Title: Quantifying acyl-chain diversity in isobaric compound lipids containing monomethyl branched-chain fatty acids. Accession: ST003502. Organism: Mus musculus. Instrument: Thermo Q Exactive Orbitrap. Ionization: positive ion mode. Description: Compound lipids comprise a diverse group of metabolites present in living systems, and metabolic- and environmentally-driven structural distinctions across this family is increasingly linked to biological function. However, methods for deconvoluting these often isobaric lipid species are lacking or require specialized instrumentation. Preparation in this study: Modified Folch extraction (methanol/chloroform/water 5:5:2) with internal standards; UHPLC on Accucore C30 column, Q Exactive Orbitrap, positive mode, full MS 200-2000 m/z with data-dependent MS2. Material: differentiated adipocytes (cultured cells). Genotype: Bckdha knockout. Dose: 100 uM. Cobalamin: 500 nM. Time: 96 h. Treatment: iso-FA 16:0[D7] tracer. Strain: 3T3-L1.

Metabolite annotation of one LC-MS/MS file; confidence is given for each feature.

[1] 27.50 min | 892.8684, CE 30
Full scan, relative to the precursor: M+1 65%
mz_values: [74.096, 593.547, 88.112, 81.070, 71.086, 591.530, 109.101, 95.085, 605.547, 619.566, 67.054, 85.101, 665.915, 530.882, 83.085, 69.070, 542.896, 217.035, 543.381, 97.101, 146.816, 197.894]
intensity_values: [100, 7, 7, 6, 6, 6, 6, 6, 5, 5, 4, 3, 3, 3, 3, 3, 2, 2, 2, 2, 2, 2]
ion: [null, "C38H73O4+", null, "C6H9+", "C5H11+", null, "C8H13+", "C7H11+", null, null, null, null, null, null, null, null, null, null, null, null, null, null]
Interpretation: Ion formula C57H114NO5+; adduct and structure open.

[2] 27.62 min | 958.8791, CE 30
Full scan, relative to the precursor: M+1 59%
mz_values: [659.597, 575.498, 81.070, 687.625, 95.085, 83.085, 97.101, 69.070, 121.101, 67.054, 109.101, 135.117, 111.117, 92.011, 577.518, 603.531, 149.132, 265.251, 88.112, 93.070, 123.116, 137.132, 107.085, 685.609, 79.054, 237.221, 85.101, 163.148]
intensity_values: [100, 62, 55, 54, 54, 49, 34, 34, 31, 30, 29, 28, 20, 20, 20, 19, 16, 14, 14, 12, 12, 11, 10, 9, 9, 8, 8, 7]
ion: ["C43H79O4+", null, "C6H9+", "C45H83O4+", "C7H11+", "C6H11+", "C7H13+", "C5H9+", "C9H13+", "C5H7+", "C8H13+", "C10H15+", "C8H15+", null, "C37H69O4+", "C39H71O4+", "C11H17+", "C18H33O+", null, "C7H9+", "C9H15+", "C10H17+", "C8H11+", "C45H81O4+", "C6H7+", "C16H29O+", "C6H13+", "C12H19+"]
Interpretation: Ion formula C61H116NO6+; adduct and structure open.

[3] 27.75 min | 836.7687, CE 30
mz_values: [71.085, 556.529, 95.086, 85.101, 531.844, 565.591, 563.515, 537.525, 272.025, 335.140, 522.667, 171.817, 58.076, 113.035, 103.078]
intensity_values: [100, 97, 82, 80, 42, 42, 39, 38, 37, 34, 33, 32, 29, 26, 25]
ion: ["C5H11+", "C34H70NO4+", "C7H11+", "C6H13+", null, "C38H77O2+", null, "C35H69O3+", null, null, null, null, null, null, null]
Interpretation: Ion formula C52H102NO6+; adduct and structure open.

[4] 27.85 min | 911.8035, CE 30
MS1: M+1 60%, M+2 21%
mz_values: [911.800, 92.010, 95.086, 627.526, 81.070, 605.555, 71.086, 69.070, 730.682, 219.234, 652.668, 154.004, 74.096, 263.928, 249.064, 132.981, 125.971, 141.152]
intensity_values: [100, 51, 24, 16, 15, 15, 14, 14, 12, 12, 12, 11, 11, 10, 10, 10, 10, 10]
ion: ["C57H108NaO6+ precursor", null, "C7H11+", null, "C6H9+", null, "C5H11+", "C5H9+", null, null, null, null, null, null, null, null, null, null]
Interpretation: Tentative composition C57H108NaO6+.

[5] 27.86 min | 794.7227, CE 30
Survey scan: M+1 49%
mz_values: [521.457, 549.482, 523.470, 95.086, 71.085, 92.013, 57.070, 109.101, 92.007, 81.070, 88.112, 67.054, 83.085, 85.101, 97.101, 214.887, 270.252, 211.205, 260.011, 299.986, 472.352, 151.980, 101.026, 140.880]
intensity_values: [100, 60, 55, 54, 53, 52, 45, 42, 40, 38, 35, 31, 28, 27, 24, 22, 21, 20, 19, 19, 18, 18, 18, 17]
ion: ["C33H61O4+", null, "C33H63O4+", "C7H11+", "C5H11+", null, "C4H9+", "C8H13+", null, "C6H9+", null, "C5H7+", "C6H11+", "C6H13+", "C7H13+", null, null, "C14H27O+", null, null, null, null, null, null]
Interpretation: Ion formula C49H96NO6+; adduct and structure open.

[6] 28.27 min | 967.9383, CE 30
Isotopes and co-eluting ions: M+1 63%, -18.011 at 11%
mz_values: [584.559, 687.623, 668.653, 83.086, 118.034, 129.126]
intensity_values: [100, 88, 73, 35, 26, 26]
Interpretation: Unknown.

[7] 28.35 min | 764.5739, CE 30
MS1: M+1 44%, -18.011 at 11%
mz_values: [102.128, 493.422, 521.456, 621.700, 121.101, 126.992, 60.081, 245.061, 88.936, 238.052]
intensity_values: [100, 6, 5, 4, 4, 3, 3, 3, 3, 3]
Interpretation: Unknown.

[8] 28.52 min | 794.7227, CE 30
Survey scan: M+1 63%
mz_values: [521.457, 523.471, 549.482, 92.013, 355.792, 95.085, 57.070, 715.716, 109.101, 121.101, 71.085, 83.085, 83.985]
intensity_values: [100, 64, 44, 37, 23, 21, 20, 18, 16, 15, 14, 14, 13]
ion: ["C33H61O4+", "C33H63O4+", null, null, null, "C7H11+", "C4H9+", null, "C8H13+", "C9H13+", "C5H11+", "C6H11+", "C3O3+•"]
Interpretation: Ion formula C49H96NO6+; adduct and structure open. Class: Glycerolipids.

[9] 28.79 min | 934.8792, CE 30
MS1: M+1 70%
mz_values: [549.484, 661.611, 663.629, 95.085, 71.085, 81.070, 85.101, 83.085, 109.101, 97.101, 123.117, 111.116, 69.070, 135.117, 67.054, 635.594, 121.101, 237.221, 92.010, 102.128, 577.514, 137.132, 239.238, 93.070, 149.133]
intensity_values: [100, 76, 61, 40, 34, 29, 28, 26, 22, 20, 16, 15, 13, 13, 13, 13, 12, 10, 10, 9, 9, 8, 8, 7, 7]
ion: ["C35H65O4+", "C43H81O4+", "C43H83O4+", "C7H11+", "C5H11+", "C6H9+", "C6H13+", "C6H11+", "C8H13+", "C7H13+", "C9H15+", "C8H15+", "C5H9+", "C10H15+", "C5H7+", "C41H79O4+", "C9H13+", "C16H29O+", null, "C6H16N+", null, "C10H17+", null, "C7H9+", "C11H17+"]
Interpretation: Level 3: TG 56:1 | C59H112O6 | [M+NH4]+.

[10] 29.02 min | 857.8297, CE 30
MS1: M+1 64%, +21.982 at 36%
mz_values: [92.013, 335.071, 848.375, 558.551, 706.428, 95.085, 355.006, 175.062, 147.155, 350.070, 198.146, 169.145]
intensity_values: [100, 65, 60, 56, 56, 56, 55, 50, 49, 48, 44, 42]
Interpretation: Not annotated.

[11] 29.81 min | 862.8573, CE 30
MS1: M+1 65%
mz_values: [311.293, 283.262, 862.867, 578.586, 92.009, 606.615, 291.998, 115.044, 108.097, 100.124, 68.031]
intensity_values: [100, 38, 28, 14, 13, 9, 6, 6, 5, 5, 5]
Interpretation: No annotation.

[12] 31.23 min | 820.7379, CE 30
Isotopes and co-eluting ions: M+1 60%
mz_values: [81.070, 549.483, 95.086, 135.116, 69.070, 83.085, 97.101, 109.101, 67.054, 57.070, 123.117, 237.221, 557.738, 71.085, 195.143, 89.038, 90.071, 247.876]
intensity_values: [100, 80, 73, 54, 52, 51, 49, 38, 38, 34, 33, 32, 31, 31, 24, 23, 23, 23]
ion: ["C6H9+", null, "C7H11+", "C10H15+", "C5H9+", "C6H11+", "C7H13+", "C8H13+", "C5H7+", "C4H9+", "C9H15+", "C16H29O+", null, "C5H11+", null, "C7H5+", null, null]
Interpretation: Tentative composition C51H98NO6+.
